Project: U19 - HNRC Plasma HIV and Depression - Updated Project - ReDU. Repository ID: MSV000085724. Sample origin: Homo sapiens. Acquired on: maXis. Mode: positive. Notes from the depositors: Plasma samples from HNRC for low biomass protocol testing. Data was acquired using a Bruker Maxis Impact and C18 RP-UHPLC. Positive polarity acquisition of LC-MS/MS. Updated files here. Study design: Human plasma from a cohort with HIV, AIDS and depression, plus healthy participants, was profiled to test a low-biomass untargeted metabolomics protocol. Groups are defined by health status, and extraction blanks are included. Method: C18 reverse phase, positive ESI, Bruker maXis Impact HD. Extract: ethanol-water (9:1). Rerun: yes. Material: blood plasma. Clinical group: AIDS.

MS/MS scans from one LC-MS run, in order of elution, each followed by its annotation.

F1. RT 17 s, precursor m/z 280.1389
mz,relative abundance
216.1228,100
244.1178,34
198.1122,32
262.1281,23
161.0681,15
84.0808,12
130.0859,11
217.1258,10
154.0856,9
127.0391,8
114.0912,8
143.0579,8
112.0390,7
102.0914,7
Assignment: Level 3: related to the [M+H]+ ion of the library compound, CC(C)(C)C(N)C(=O)OCC(=O)C(O)C(O)C(O)CO, with -CH2 (-14.0157 Da). Ion C11H22NO7+, neutral C11H21NO7. The formula is firmer than the structure.
Peak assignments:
- 262.1281: C11H20NO6+ loss of H2O
- 244.1178: C11H18NO5+ loss of 2 H2O
- 216.1228: C10H18NO4+ loss of CH2O2 + H2O
- 198.1122: C10H16NO3+ loss of CH6O4
- 154.0856: C8H12NO2+ loss of C3H10O5
- 130.0859: C6H12NO2+ loss of C5H10O5
- 114.0912: C6H12NO+ loss of C5H10O6
- 102.0914: C5H12NO+ loss of C6H10O6
- 84.0808: C5H10N+ loss of C6H12O7

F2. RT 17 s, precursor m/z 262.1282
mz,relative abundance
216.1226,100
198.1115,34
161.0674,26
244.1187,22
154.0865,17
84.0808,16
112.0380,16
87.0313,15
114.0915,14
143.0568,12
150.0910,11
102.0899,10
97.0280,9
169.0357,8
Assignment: The ion is C11H20NO6+. Class: Carboxylic acids and derivatives. Estimated probability 0.99. Possibly an in-source product of F1.
Peak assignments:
- 244.1187: C11H18NO5+ loss of H2O
- 216.1226: C10H18NO4+ loss of CH2O2
- 198.1115: C10H16NO3+ loss of CH2O2 + H2O
- 154.0865: C8H12NO2+ loss of C3H8O4
- 150.0910: C9H12NO+ loss of C2H8O5
- 114.0915: C6H12NO+ loss of C5H8O5
- 97.0280: C5H5O2+ loss of C6H15NO4
- 84.0808: C5H10N+ loss of C6H10O6

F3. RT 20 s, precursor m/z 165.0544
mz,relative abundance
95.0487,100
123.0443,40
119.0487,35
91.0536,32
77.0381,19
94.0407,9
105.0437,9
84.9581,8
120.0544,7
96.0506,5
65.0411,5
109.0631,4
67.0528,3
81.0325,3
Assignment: Level 3: related to the [M+H-H2O]+ ion of Tropic acid, O=C(O)C(CO)c1ccccc1, with +O (+15.9949 Da). That gives C9H9O3+. The formula is firmer than the structure.
Peak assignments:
- 123.0443: C7H7O2+ loss of C2H2O
- 119.0487: C8H7O+ loss of CH2O2
- 95.0487: C6H7O+ loss of C3H2O2
- 91.0536: C7H7+ loss of C2H2O3
- 77.0381: C6H5+ loss of C3H4O3

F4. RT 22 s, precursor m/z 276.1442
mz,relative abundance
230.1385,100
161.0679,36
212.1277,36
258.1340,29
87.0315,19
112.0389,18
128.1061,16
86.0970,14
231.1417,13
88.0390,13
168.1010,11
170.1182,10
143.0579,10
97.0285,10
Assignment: The ion is C12H22NO6+. Class: Carboxylic acids and derivatives. Estimated probability 1.00.
Peak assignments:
- 258.1340: C12H20NO5+ loss of H2O
- 230.1385: C11H20NO4+ loss of CH2O2
- 212.1277: C11H18NO3+ loss of CH2O2 + H2O
- 170.1182: C9H16NO2+ loss of C3H6O4
- 168.1010: C9H14NO2+ loss of C3H8O4
- 128.1061: C7H14NO+ loss of C5H8O5
- 112.0389: C5H6NO2+ loss of C7H16O4
- 97.0285: C5H5O2+ loss of C7H17NO4
- 88.0390: C3H6NO2+ loss of C9H16O4
- 86.0970: C5H12N+ loss of C7H10O6

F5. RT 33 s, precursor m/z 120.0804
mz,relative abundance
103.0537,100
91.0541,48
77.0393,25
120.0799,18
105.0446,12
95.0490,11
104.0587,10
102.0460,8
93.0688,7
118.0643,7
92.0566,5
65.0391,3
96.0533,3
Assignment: The ion is C8H10N+. Estimated probability 1.00.
Peak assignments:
- 120.0799: precursor
- 103.0537: C8H7+ loss of NH3
- 93.0688: C7H9+ loss of HCN
- 91.0541: C7H7+ loss of CH3N
- 77.0393: C6H5+ loss of C2H5N

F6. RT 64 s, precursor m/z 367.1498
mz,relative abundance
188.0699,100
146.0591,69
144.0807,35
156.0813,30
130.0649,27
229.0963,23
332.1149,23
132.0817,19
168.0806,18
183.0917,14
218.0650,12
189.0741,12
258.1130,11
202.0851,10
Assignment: Formula C17H22N2O7, ion [M+H]+. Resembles 1-beta-D-Glucopyranosyl-L-tryptophan (NC(Cc1cn(C2OC(CO)C(O)C(O)C2O)c2ccccc12)C(=O)O) but not peak for peak; possibly an isomer.
Peak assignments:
- 258.1130: C15H16NO3+ loss of C2H7NO4
- 229.0963: C13H13N2O2+ loss of C4H10O5
- 218.0650: C8H12NO6+ loss of C9H11NO
- 202.0851: C12H12NO2+ loss of C5H11NO5
- 188.0699: C11H10NO2+ loss of C6H13NO5
- 183.0917: C12H11N2+ loss of C5H12O7
- 168.0806: C12H10N+ loss of C5H13NO7
- 156.0813: C11H10N+
- 146.0591: C9H8NO+
- 144.0807: C10H10N+
- 130.0649: C9H8N+

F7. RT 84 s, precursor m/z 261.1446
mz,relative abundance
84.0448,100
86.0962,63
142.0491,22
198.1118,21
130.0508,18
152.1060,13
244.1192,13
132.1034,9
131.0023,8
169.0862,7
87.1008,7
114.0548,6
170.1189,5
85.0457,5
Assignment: Formula C11H20N2O5, ion [M+H]+. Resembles gamma-Glutamylleucine (CC(C)CC(NC(=O)CCC(N)C(=O)O)C(=O)O) but not peak for peak; possibly an isomer.
Peak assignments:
- 198.1118: C10H16NO3+ loss of CH5NO2
- 152.1060: C9H14NO+ loss of C2H7NO4
- 142.0491: C6H8NO3+ loss of C5H13NO2
- 114.0548: C5H8NO2+ loss of C6H13NO3
- 86.0962: C5H12N+ loss of C6H9NO5
- 84.0448: C4H6NO+ loss of C7H15NO4

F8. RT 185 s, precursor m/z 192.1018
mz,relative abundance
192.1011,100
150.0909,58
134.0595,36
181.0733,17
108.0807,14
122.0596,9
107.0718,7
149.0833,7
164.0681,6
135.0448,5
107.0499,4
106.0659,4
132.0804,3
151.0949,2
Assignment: The ion is C11H14NO2+. Estimated probability 1.00.
Peak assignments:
- 192.1011: precursor
- 150.0909: C9H12NO+ loss of C2H2O
- 149.0833: C9H11NO+•
- 134.0595: C8H8NO+ loss of C3H6O
- 132.0804: C9H10N+ loss of C2H4O2
- 122.0596: C7H8NO+ loss of C4H6O
- 108.0807: C7H10N+ loss of C4H4O2
- 107.0718: C7H9N+•
- 107.0499: C7H7O+ loss of C4H7NO

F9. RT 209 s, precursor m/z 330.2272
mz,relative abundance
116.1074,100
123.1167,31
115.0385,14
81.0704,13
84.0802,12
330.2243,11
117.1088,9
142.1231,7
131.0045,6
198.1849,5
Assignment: Ion C17H32NO5+, likely [M+H]+ of C17H31NO5; structure open. Estimated probability 0.96.
Peak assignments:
- 330.2243: precursor
- 198.1849: C12H24NO+ loss of C5H8O4
- 142.1231: C8H16NO+ loss of C9H16O4
- 123.1167: C9H15+
- 116.1074: C6H14NO+
- 115.0385: C5H7O3+
- 84.0802: C5H10N+
- 81.0704: C6H9+
Chance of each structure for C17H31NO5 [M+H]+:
- COCCN1C(C)(C)CC(OC(=O)CCCC(=O)O)CC1(C)C (in silico) 0.09
- COCCN1C(C)(C)CC(OC(=O)CCC(=O)OC)CC1(C)C (in silico) 0.06
- something else 0.85

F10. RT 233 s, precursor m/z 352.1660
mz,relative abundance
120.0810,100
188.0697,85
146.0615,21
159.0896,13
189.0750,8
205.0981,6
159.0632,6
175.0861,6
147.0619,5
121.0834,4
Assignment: [M+H]+ of H-phe-trp-oh (C20H21N3O3); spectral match. O=C(NC(Cc1c[nH]c2ccccc12)C(=O)O)C(N)Cc1ccccc1.
Peak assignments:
- 188.0697: C11H10NO2+ (*C(Cc1c[nH]c2ccccc12)C(=O)O)
- 175.0861: C10H11N2O+ loss of C10H11NO2
- 120.0810: C8H10N+ phenylalanine immonium

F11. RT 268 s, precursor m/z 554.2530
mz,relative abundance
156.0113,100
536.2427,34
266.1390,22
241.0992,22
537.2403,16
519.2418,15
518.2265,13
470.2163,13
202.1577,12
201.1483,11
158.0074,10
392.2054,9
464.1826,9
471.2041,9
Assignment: Ion C26H40N3O8S+, likely [M+H]+ of C26H39N3O8S; structure open. Estimated probability 0.96.
Peak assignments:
- 536.2427: C26H38N3O7S+ loss of H2O
- 471.2041: C23H35O8S+ loss of C3H5N3
- 470.2163: C26H32NO7+ loss of H8N2OS
- 464.1826: C22H30N3O6S+ loss of C4H10O2
- 266.1390: C14H20NO4+
- 241.0992: C11H17N2O2S+
- 202.1577: C14H20N+
- 201.1483: C11H21O3+
- 158.0074: C5H4NO5+
- 156.0113: C6H6NO2S+

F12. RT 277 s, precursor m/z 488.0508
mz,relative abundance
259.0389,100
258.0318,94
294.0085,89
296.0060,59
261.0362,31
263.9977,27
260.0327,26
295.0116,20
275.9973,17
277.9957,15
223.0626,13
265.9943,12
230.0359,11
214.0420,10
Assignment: Ion C20H20Cl2NO9+, likely [M+H]+ of C20H19Cl2NO9; structure open. Class: Organooxygen compounds. Estimated probability 0.98.
Peak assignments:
- 294.0085: C14H10Cl2NO2+ loss of C6H10O7
- 275.9973: C14H8Cl2NO+
- 263.9977: C13H8Cl2NO+
- 261.0362: C7H14ClO8+
- 258.0318: C14H9ClNO2+
- 230.0359: C13H9ClNO+
- 223.0626: C14H9NO2+•
- 214.0420: C13H9ClN+
Chance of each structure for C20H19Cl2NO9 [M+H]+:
- O=C(OC1OC(C(=O)O)C(O)C(O)C1O)c1ccccc1Nc1c(Cl)ccc(CO)c1Cl (in silico) 0.11
- O=C(O)c1ccccc1Nc1c(Cl)ccc(COC2OC(C(=O)O)C(O)C(O)C2O)c1Cl (in silico) 0.05
- something else 0.84

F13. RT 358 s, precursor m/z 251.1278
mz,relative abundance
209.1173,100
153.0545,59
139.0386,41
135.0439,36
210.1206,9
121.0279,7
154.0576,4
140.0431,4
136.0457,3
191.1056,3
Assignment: Ion C14H19O4+, likely [M+H]+ of C14H18O4; structure open. Estimated probability 0.79.
Peak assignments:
- 209.1173: C12H17O3+ loss of C2H2O
- 153.0545: C8H9O3+ loss of C6H10O
- 139.0386: C7H7O3+ loss of C7H12O
- 135.0439: C8H7O2+ loss of C6H12O2
- 121.0279: C7H5O2+ loss of C7H14O2

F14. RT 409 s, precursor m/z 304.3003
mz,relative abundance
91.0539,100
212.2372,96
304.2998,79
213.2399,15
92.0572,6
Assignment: The ion is C21H38N+. Class: Benzene and substituted derivatives. Estimated probability 1.00.
Peak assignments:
- 304.2998: precursor
- 212.2372: C14H30N+ loss of C7H8
- 91.0539: C7H7+

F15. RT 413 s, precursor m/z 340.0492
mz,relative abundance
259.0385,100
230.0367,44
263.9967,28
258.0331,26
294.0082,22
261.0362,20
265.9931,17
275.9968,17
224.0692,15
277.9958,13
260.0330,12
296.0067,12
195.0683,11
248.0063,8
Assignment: Ion C16H16Cl2NO3+, likely [M+H]+ of C16H15Cl2NO3; structure open. Estimated probability 0.96.
Peak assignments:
- 294.0082: C14H10Cl2NO2+ loss of C2H6O
- 275.9968: C14H8Cl2NO+ loss of C2H8O2
- 263.9967: C13H8Cl2NO+ loss of C3H8O2
- 259.0385: C14H10ClNO2+•
- 230.0367: C13H9ClNO+ loss of C3H7ClO2
- 224.0692: C14H10NO2+ loss of C2H6Cl2O
- 195.0683: C13H9NO+•
Chance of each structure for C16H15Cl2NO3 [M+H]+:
- CCOC(=O)c1ccccc1Nc1c(Cl)ccc(CO)c1Cl (in silico) 0.08
- CCOC(=O)c1ccccc1Nc1c(Cl)cc(O)c(C)c1Cl (in silico) 0.04
- something else 0.88

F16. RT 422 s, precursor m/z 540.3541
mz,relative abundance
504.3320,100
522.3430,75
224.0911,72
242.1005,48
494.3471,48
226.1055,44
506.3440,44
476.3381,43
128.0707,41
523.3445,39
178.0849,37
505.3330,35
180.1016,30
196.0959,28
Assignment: Ion formula probably C29H50NO8+. Estimated probability 0.86.
Peak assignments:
- 522.3430: C29H48NO7+ loss of H2O
- 504.3320: C29H46NO6+ loss of 2 H2O
- 494.3471: C28H48NO6+ loss of CH2O2
- 476.3381: C28H46NO5+ loss of CH2O2 + H2O
- 242.1005: C11H16NO5+
- 224.0911: C11H14NO4+
- 196.0959: C10H14NO3+
- 180.1016: C10H14NO2+
- 178.0849: C10H12NO2+
- 128.0707: C6H10NO2+

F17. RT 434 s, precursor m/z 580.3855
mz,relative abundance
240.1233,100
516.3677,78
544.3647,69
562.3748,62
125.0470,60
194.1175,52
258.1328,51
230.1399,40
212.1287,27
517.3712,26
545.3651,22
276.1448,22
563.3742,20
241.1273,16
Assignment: Ion formula probably C32H54NO8+. Estimated probability 0.69.
Peak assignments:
- 562.3748: C32H52NO7+ loss of H2O
- 544.3647: C32H50NO6+ loss of 2 H2O
- 516.3677: C31H50NO5+ loss of CH2O2 + H2O
- 276.1448: C12H22NO6+
- 258.1328: C12H20NO5+
- 240.1233: C12H18NO4+
- 212.1287: C11H18NO3+
- 194.1175: C11H16NO2+
- 125.0470: C6H7NO2+•

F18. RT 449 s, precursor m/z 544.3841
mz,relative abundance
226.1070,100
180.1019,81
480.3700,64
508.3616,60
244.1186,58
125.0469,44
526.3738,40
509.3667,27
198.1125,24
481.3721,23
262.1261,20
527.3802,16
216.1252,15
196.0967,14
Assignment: Ion C29H54NO8+, likely [M+H]+ of C29H53NO8; structure open. Estimated probability 0.97.
Peak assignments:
- 526.3738: C29H52NO7+ loss of H2O
- 508.3616: C29H50NO6+ loss of 2 H2O
- 480.3700: C28H50NO5+ loss of CH2O2 + H2O
- 244.1186: C11H18NO5+
- 226.1070: C11H16NO4+
- 198.1125: C10H16NO3+
- 196.0967: C10H14NO3+
- 180.1019: C10H14NO2+
- 125.0469: C6H7NO2+•
Chance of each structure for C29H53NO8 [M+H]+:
- CCCCCCCCC=CCCCCCCCC(=O)OCC1OC(O)(CNC(C(=O)O)C(C)C)C(O)C1O (in silico) 0.08
- CCCCCCCCC=CCCCCCCCC(=O)OC1C(O)COC(O)(CNC(C(=O)O)C(C)C)C1O (in silico) 0.03
- something else 0.89

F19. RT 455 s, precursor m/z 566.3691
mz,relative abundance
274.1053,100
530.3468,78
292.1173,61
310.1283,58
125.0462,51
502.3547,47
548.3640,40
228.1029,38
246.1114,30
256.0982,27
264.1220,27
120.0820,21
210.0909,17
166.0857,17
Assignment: Ion C31H52NO8+, likely [M+H]+ of C31H51NO8; structure open. Estimated probability 0.98.
Peak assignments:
- 530.3468: C31H48NO6+ loss of 2 H2O
- 310.1283: C15H20NO6+
- 292.1173: C15H18NO5+
- 274.1053: C12H18O7+•
- 264.1220: C14H18NO4+
- 246.1114: C14H16NO3+
- 210.0909: C14H12NO+
- 166.0857: C9H12NO2+
- 125.0462: C6H7NO2+•

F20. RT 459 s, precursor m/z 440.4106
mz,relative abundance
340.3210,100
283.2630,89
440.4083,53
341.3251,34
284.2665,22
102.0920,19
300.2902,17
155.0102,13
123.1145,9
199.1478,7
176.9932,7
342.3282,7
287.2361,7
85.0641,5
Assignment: Ion C27H54NO3+, likely [M+H]+ of C27H53NO3; structure open. Class: Fatty Acyls. Estimated probability 0.95.
Peak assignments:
- 440.4083: precursor
- 340.3210: C21H42NO2+ loss of C6H12O
- 300.2902: C18H38NO2+ loss of C9H16O
- 283.2630: C18H35O2+ loss of C9H19NO
- 199.1478: C15H19+
- 102.0920: C5H12NO+
- 85.0641: C5H9O+
Chance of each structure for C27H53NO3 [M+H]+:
- CCCCCCCCCCCCCCCC(=O)OCCN1C(C)(C)CC(O)CC1(C)C (in silico) 0.21
- something else 0.79

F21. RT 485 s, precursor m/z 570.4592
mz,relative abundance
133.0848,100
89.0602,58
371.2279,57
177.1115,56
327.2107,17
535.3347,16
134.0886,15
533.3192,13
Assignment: Ion C29H64NO9+, likely [M+NH4]+ of C29H60O9; structure open. Class: Organooxygen compounds. Estimated probability 0.93.
Peak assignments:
- 371.2279: C16H35O9+ loss of C13H29N
- 177.1115: C8H17O4+
- 133.0848: C6H13O3+
- 89.0602: C4H9O2+
Chance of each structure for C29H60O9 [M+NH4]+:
- CCCCCCCCCCCC(C)OCCOCCOCCOCCOCCOCCOCCOCCO 0.26
- CCCCCCCCCCCCCOCCOCCOCCOCCOCCOCCOCCOCCO 0.14
- CCCCCCCCCCC(CC)OCCOCCOCCOCCOCCOCCOCCOCCO (in silico) 0.04
- CCCCCCC(CCCCCC)OCCOCCOCCOCCOCCOCCOCCOCCO (in silico) 0.03
- something else 0.53

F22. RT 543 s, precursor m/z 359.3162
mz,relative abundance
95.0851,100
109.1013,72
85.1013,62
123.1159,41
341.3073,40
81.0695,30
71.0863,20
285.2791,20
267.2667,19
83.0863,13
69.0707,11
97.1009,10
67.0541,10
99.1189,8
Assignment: Tentative: MG 18:0 (C21H42O4, [M+H]+).
Peak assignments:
- 285.2791: C18H37O2+ loss of C3H6O2
- 267.2667: C18H35O+ loss of C3H8O3
- 123.1159: C9H15+
- 109.1013: C8H13+
- 97.1009: C7H13+
- 95.0851: C7H11+
- 85.1013: C6H13+
- 83.0863: C6H11+
- 81.0695: C6H9+
- 71.0863: C5H11+
- 69.0707: C5H9+
- 67.0541: C5H7+
